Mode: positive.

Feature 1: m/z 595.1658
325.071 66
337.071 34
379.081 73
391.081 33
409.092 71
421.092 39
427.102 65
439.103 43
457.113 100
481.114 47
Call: Fragment formulas: 457.113 C23H21O10+, 325.071 C18H13O6+. [M+H]+, C27H30O15, O=c1cc(-c2ccc(O)cc2)oc2c(C3OC(CO)C(O)C(O)C3O)c(O)c(C3OC(CO)C(O)C(O)C3O)c(O)c12, Vicenin 2 [level 2]. Compound class: Flavonoids. tR 3.6 min.

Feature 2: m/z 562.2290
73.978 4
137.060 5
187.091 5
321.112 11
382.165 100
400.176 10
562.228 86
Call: Peaks explained: 382.165 C22H24NO5+, 321.112 C20H17O4+. The ion is C28H36NO11+. Confidence 0.98. tR 2.0 min.

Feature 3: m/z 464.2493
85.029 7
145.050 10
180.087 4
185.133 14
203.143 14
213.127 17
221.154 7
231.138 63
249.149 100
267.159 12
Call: Fragment formulas: 249.149 C15H21O3+, 231.138 C15H19O2+. C21H38NO10+; most likely C21H34O10 as [M+NH4]+. No structure assigned. Confidence 0.98. tR 3.5 min.

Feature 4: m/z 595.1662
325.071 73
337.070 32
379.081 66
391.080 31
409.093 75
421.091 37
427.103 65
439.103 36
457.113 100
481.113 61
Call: Neutral formula C27H30O15 ([M+H]+); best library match Vicenin 2, SMILES OCC1OC(c2c(O)c(C3OC(CO)C(O)C(O)C3O)c(O)c3c(=O)cc(-c4ccc(O)cc4)oc23)C(O)C(O)C1O. (Phenylpropanoids and polyketides / Flavonoids). tR 3.3 min.

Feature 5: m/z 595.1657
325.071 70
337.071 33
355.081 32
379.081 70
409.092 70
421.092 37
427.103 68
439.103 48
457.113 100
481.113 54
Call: Fragments: 457.113 C23H21O10+, 325.071 C18H13O6+. [M+H]+ of Vicenin 2 (C27H30O15); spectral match. O=c1cc(-c2ccc(O)cc2)oc2c(C3OC(CO)C(O)C(O)C3O)c(O)c(C3OC(CO)C(O)C(O)C3O)c(O)c12. tR 3.5 min.

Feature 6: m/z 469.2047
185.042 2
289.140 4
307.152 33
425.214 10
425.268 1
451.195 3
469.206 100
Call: Peaks explained: 451.195 C21H32NaO9+, 425.214 C20H34NaO8+, 307.152 C15H24NaO5+, 289.140 C15H22NaO4+. C21H34NaO10+; most likely C21H34O10 as [M+Na]+. No structure assigned. Confidence 0.99. tR 3.3 min.

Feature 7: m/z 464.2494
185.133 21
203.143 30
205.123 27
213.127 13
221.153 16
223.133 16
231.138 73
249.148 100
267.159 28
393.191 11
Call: Main product ions: 267.159 C15H23O4+, 249.148 C15H21O3+, 231.138 C15H19O2+, 203.143 C14H19O+. C21H38NO10+; most likely C21H34O10 as [M+NH4]+. No structure assigned. Class: Prenol lipids. Confidence 0.96. tR 3.4 min.

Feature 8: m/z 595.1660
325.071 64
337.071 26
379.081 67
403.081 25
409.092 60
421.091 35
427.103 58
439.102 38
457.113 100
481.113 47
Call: Fragments: 457.113 C23H21O10+, 427.103 C22H19O9+, 325.071 C18H13O6+. Neutral formula C27H30O15 ([M+H]+); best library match Vicenin 2, SMILES O=c1cc(-c2ccc(O)cc2)oc2c(C3OC(CO)C(O)C(O)C3O)c(O)c(C3OC(CO)C(O)C(O)C3O)c(O)c12. tR 3.4 min.

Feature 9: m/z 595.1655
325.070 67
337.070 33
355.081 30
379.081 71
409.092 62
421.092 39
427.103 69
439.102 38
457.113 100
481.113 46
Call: Fragments: 457.113 C23H21O10+, 427.103 C22H19O9+. Level 2: Vicenin 2 | C27H30O15 | [M+H]+ | O=c1cc(-c2ccc(O)cc2)oc2c(C3OC(CO)C(O)C(O)C3O)c(O)c(C3OC(CO)C(O)C(O)C3O)c(O)c12. tR 3.5 min.

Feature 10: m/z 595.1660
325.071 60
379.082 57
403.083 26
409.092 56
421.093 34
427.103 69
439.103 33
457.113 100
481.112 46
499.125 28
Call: Main product ions: 481.112 C25H21O10+, 457.113 C23H21O10+, 427.103 C22H19O9+, 325.071 C18H13O6+. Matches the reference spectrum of Vicenin 2. Formula C27H30O15, ion [M+H]+, structure O=c1cc(-c2ccc(O)cc2)oc2c(C3OC(CO)C(O)C(O)C3O)c(O)c(C3OC(CO)C(O)C(O)C3O)c(O)c12. Ambiguous: 5,7-dihydroxy-3-(4-hydroxyphenyl)-6,8-bis[3,4,5-trihydroxy-6-(hydroxymethyl)oxan-2-yl]chromen-4-one (O=c1c(-c2ccc(O)cc2)coc2c(C3OC(CO)C(O)C(O)C3O)c(O)c(C3OC(CO)C(O)C(O)C3O)c(O)c12) fits too. Compound class: Flavonoids. tR 3.3 min.

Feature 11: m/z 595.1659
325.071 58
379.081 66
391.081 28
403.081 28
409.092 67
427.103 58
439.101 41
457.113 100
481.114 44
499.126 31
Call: Fragments: 457.113 C23H21O10+, 325.071 C18H13O6+. [M+H]+ of Vicenin 2 (C27H30O15); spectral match. O=c1cc(-c2ccc(O)cc2)oc2c(C3OC(CO)C(O)C(O)C3O)c(O)c(C3OC(CO)C(O)C(O)C3O)c(O)c12 The isomer 5,7-dihydroxy-3-(4-hydroxyphenyl)-6,8-bis[3,4,5-trihydroxy-6-(hydroxymethyl)oxan-2-yl]chromen-4-one (O=c1c(-c2ccc(O)cc2)coc2c(C3OC(CO)C(O)C(O)C3O)c(O)c(C3OC(CO)C(O)C(O)C3O)c(O)c12) fits about as well. tR 3.3 min.

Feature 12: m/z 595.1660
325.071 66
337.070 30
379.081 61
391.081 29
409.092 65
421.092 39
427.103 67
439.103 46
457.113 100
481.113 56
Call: Putatively Vicenin 2 (C27H30O15, [M+H]+): O=c1cc(-c2ccc(O)cc2)oc2c(C3OC(CO)C(O)C(O)C3O)c(O)c(C3OC(CO)C(O)C(O)C3O)c(O)c12 The spectrum does not separate it from 5,7-dihydroxy-3-(4-hydroxyphenyl)-6,8-bis[3,4,5-trihydroxy-6-(hydroxymethyl)oxan-2-yl]chromen-4-one (O=c1c(-c2ccc(O)cc2)coc2c(C3OC(CO)C(O)C(O)C3O)c(O)c(C3OC(CO)C(O)C(O)C3O)c(O)c12). Class: Flavonoids. tR 3.4 min.

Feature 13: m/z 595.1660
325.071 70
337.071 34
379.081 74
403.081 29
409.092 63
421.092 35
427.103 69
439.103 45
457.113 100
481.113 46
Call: Neutral formula C27H30O15 ([M+H]+); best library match Vicenin 2, SMILES O=c1cc(-c2ccc(O)cc2)oc2c(C3OC(CO)C(O)C(O)C3O)c(O)c(C3OC(CO)C(O)C(O)C3O)c(O)c12. Regioisomers cannot be ruled out by MS2. tR 3.5 min.

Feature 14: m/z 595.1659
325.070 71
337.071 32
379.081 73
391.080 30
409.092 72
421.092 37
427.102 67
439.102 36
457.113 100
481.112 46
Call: Fragment formulas: 481.112 C25H21O10+, 457.113 C23H21O10+, 427.102 C22H19O9+, 337.071 C19H13O6+, 325.070 C18H13O6+. Vicenin 2, C27H30O15, [M+H]+, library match (level 2). SMILES O=c1cc(-c2ccc(O)cc2)oc2c(C3OC(CO)C(O)C(O)C3O)c(O)c(C3OC(CO)C(O)C(O)C3O)c(O)c12 Regioisomers cannot be ruled out by MS2. Belongs to Flavonoids. tR 3.4 min.

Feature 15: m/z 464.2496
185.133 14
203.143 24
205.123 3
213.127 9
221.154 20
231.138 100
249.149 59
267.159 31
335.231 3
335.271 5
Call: Peaks explained: 267.159 C15H23O4+, 249.149 C15H21O3+, 231.138 C15H19O2+, 203.143 C14H19O+. C21H38NO10+; most likely C21H34O10 as [M+NH4]+. No structure assigned. Class: Prenol lipids. Confidence 0.99. tR 3.3 min.

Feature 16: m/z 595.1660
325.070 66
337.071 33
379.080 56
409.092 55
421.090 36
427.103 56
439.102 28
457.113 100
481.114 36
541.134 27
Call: Fragment formulas: 457.113 C23H21O10+, 325.070 C18H13O6+. Putatively Vicenin 2 (C27H30O15, [M+H]+): c1cc(-c2cc(=O)c3c(O)c(C4OC(CO)C(O)C(O)C4O)c(O)c(C4OC(CO)C(O)C(O)C4O)c3o2)ccc1O The isomer 5,7-dihydroxy-3-(4-hydroxyphenyl)-6,8-bis[3,4,5-trihydroxy-6-(hydroxymethyl)oxan-2-yl]chromen-4-one (O=c1c(-c2ccc(O)cc2)coc2c(C3OC(CO)C(O)C(O)C3O)c(O)c(C3OC(CO)C(O)C(O)C3O)c(O)c12) fits about as well. Belongs to Phenylpropanoids and polyketides / Flavonoids. tR 3.3 min.

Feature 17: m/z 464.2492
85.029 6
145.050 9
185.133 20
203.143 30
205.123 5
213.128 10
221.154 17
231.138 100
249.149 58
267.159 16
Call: C21H38NO10+; most likely C21H34O10 as [M+NH4]+. No structure assigned. Class: Prenol lipids. Confidence 0.99. tR 3.5 min.

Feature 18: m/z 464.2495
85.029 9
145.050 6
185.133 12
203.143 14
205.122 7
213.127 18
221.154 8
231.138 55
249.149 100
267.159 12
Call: Main product ions: 249.149 C15H21O3+, 231.138 C15H19O2+. C21H38NO10+; most likely C21H34O10 as [M+NH4]+. No structure assigned. Class: Prenol lipids. Confidence 0.97. tR 3.4 min.

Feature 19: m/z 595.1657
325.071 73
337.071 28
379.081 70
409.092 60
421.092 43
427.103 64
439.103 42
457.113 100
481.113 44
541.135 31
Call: Fragment formulas: 457.113 C23H21O10+, 325.071 C18H13O6+. Vicenin 2, C27H30O15, [M+H]+, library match (level 2). SMILES O=c1cc(-c2ccc(O)cc2)oc2c(C3OC(CO)C(O)C(O)C3O)c(O)c(C3OC(CO)C(O)C(O)C3O)c(O)c12 Isomers are not excluded. tR 3.5 min.

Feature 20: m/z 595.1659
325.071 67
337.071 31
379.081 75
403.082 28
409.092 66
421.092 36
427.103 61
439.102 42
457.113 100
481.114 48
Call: Fragments: 481.114 C25H21O10+, 457.113 C23H21O10+, 427.103 C22H19O9+, 325.071 C18H13O6+. Vicenin 2, C27H30O15, [M+H]+, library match (level 2). SMILES O=c1cc(-c2ccc(O)cc2)oc2c(C3OC(CO)C(O)C(O)C3O)c(O)c(C3OC(CO)C(O)C(O)C3O)c(O)c12 Isomers are not excluded. Compound class: Phenylpropanoids and polyketides / Flavonoids. tR 3.4 min.

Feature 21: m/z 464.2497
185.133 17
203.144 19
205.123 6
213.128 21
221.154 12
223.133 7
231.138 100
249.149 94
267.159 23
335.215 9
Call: Fragments: 267.159 C15H23O4+, 249.149 C15H21O3+, 231.138 C15H19O2+, 213.128 C15H17O+. C21H38NO10+; most likely C21H34O10 as [M+NH4]+. No structure assigned. Confidence 0.99. tR 2.1 min.

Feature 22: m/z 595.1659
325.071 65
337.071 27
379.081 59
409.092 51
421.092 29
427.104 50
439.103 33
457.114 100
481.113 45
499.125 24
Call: Main product ions: 457.114 C23H21O10+, 427.104 C22H19O9+, 325.071 C18H13O6+. C27H30O15, seen as [M+H]+. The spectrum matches Vicenin 2, o1c(-c2ccc(O)cc2)cc(=O)c2c(O)c(C3OC(CO)C(O)C(O)C3O)c(O)c(C3OC(CO)C(O)C(O)C3O)c12 (MSI level 2). tR 3.4 min.

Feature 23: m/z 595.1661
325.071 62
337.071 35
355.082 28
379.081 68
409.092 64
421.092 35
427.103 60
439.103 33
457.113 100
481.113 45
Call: Fragments: 457.113 C23H21O10+, 325.071 C18H13O6+. Putatively Vicenin 2 (C27H30O15, [M+H]+): O1C(CO)C(O)C(O)C(O)C1c1c(O)c(C2OC(CO)C(O)C(O)C2O)c(O)c2c(=O)cc(-c3ccc(O)cc3)oc12 No standard was run, so an isomer is possible. (Phenylpropanoids and polyketides / Flavonoids). tR 3.4 min.

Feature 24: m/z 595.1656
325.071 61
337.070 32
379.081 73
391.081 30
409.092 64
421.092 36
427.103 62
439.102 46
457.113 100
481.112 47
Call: Main product ions: 457.113 C23H21O10+, 427.103 C22H19O9+, 325.071 C18H13O6+. Level 2: Vicenin 2 | C27H30O15 | [M+H]+ | O=c1cc(-c2ccc(O)cc2)oc2c(C3OC(CO)C(O)C(O)C3O)c(O)c(C3OC(CO)C(O)C(O)C3O)c(O)c12 Regioisomers cannot be ruled out by MS2. Belongs to Phenylpropanoids and polyketides > Flavonoids. tR 3.5 min.

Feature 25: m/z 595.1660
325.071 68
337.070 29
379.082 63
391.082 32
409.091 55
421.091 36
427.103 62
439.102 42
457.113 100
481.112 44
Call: Main product ions: 457.113 C23H21O10+, 325.071 C18H13O6+. Neutral formula C27H30O15 ([M+H]+); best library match Vicenin 2, SMILES O=c1cc(-c2ccc(O)cc2)oc2c(C3OC(CO)C(O)C(O)C3O)c(O)c(C3OC(CO)C(O)C(O)C3O)c(O)c12. (Phenylpropanoids and polyketides > Flavonoids). tR 3.3 min.

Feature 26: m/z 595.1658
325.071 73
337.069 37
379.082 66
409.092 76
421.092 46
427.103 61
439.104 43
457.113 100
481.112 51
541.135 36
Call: Fragment formulas: 481.112 C25H21O10+, 457.113 C23H21O10+, 427.103 C22H19O9+, 325.071 C18H13O6+. Putatively Vicenin 2 (C27H30O15, [M+H]+): O=c1cc(-c2ccc(O)cc2)oc2c(C3OC(CO)C(O)C(O)C3O)c(O)c(C3OC(CO)C(O)C(O)C3O)c(O)c12 Could also be 5,7-dihydroxy-3-(4-hydroxyphenyl)-6,8-bis[3,4,5-trihydroxy-6-(hydroxymethyl)oxan-2-yl]chromen-4-one (O=c1c(-c2ccc(O)cc2)coc2c(C3OC(CO)C(O)C(O)C3O)c(O)c(C3OC(CO)C(O)C(O)C3O)c(O)c12). tR 3.3 min.

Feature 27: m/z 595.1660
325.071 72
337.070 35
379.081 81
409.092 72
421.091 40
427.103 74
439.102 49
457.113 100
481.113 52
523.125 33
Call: Assigned ions: 457.113 C23H21O10+, 427.103 C22H19O9+. Vicenin 2, C27H30O15, [M+H]+, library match (level 2). SMILES OC1C(O)C(CO)OC(c2c(O)c(C3OC(CO)C(O)C(O)C3O)c3oc(-c4ccc(O)cc4)cc(=O)c3c2O)C1O. tR 3.5 min.

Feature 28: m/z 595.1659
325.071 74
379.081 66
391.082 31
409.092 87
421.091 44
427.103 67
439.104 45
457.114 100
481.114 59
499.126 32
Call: Fragment formulas: 481.114 C25H21O10+, 457.114 C23H21O10+, 427.103 C22H19O9+, 325.071 C18H13O6+. C27H30O15, seen as [M+H]+. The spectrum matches Vicenin 2, O=c1cc(-c2ccc(O)cc2)oc2c(C3OC(CO)C(O)C(O)C3O)c(O)c(C3OC(CO)C(O)C(O)C3O)c(O)c12 (MSI level 2). Regioisomers cannot be ruled out by MS2. Compound class: Phenylpropanoids and polyketides > Flavonoids. tR 3.3 min.

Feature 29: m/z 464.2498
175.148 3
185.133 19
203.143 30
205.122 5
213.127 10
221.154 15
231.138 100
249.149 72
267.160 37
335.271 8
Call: Fragments: 249.149 C15H21O3+, 231.138 C15H19O2+. C21H38NO10+; most likely C21H34O10 as [M+NH4]+. No structure assigned. Class: Prenol lipids. Confidence 0.99. tR 3.3 min.

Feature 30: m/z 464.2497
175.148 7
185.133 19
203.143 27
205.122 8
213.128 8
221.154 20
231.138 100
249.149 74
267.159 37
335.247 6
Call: Fragment formulas: 249.149 C15H21O3+, 231.138 C15H19O2+. C21H38NO10+; most likely C21H34O10 as [M+NH4]+. No structure assigned. Class: Prenol lipids. Confidence 0.99. tR 3.3 min.

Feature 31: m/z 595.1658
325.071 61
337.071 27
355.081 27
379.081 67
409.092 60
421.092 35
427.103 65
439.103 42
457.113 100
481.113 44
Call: Assigned ions: 481.113 C25H21O10+, 457.113 C23H21O10+, 427.103 C22H19O9+, 325.071 C18H13O6+. C27H30O15, seen as [M+H]+. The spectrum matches Vicenin 2, O=c1cc(-c2ccc(O)cc2)oc2c(C3OC(CO)C(O)C(O)C3O)c(O)c(C3OC(CO)C(O)C(O)C3O)c(O)c12 (MSI level 2). Compound class: Phenylpropanoids and polyketides > Flavonoids. tR 3.5 min.

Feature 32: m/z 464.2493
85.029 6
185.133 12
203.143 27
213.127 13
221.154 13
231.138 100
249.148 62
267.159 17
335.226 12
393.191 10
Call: Peaks explained: 267.159 C15H23O4+, 249.148 C15H21O3+, 231.138 C15H19O2+, 203.143 C14H19O+. C21H38NO10+; most likely C21H34O10 as [M+NH4]+. No structure assigned. Class: Prenol lipids. Confidence 0.97. tR 3.5 min.

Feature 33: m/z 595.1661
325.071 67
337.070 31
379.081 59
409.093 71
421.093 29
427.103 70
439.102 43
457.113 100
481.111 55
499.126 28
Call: Assigned ions: 481.111 C25H21O10+, 457.113 C23H21O10+, 427.103 C22H19O9+, 325.071 C18H13O6+. [M+H]+, C27H30O15, O=c1cc(-c2ccc(O)cc2)oc2c(C3OC(CO)C(O)C(O)C3O)c(O)c(C3OC(CO)C(O)C(O)C3O)c(O)c12, Vicenin 2 [level 2] Alternative with the same formula: 5,7-dihydroxy-3-(4-hydroxyphenyl)-6,8-bis[3,4,5-trihydroxy-6-(hydroxymethyl)oxan-2-yl]chromen-4-one (O=c1c(-c2ccc(O)cc2)coc2c(C3OC(CO)C(O)C(O)C3O)c(O)c(C3OC(CO)C(O)C(O)C3O)c(O)c12). tR 3.3 min.

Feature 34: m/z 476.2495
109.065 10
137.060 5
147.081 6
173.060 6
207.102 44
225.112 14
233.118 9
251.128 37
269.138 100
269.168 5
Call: Fragments: 269.138 C14H21O5+, 251.128 C14H19O4+, 225.112 C12H17O4+, 207.102 C12H15O3+. C22H38NO10+; most likely C22H34O10 as [M+NH4]+. No structure assigned. Confidence 0.87. tR 2.1 min.

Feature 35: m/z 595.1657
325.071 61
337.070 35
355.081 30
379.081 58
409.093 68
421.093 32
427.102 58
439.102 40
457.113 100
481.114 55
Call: Assigned ions: 481.114 C25H21O10+, 457.113 C23H21O10+, 427.102 C22H19O9+, 355.081 C19H15O7+, 337.070 C19H13O6+, 325.071 C18H13O6+. [M+H]+ of Vicenin 2 (C27H30O15); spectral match. c12oc(-c3ccc(O)cc3)cc(=O)c1c(O)c(C1OC(CO)C(O)C(O)C1O)c(O)c2C1OC(CO)C(O)C(O)C1O. (Flavonoids). tR 3.4 min.

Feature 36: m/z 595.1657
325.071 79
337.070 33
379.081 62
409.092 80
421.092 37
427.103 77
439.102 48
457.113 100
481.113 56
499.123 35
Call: Fragments: 457.113 C23H21O10+, 427.103 C22H19O9+, 325.071 C18H13O6+. Level 2: Vicenin 2 | C27H30O15 | [M+H]+ | O=c1cc(-c2ccc(O)cc2)oc2c(C3OC(CO)C(O)C(O)C3O)c(O)c(C3OC(CO)C(O)C(O)C3O)c(O)c12 Stereochemistry is not determined. (Phenylpropanoids and polyketides / Flavonoids). tR 3.4 min.

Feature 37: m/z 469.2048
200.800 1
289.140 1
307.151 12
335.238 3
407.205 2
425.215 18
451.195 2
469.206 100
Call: Assigned ions: 425.215 C20H34NaO8+, 307.151 C15H24NaO5+. C21H34NaO10+; most likely C21H34O10 as [M+Na]+. No structure assigned. Confidence 0.97. tR 3.3 min.

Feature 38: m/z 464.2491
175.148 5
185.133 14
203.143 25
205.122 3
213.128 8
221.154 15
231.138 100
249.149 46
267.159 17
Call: Fragments: 267.159 C15H23O4+, 249.149 C15H21O3+, 231.138 C15H19O2+, 203.143 C14H19O+. C21H38NO10+; most likely C21H34O10 as [M+NH4]+. No structure assigned. Class: Prenol lipids. Confidence 0.99. tR 3.5 min.

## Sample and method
Organism: Ratibida pinnata
MS platform: Orbitrap Fusion
Study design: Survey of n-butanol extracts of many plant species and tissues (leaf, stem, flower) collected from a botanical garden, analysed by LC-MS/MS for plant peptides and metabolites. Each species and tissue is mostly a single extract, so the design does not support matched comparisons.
Setting: botanical garden, adult live plants
Material: flower
Title: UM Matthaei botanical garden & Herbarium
Keywords: Plant peptides
Repository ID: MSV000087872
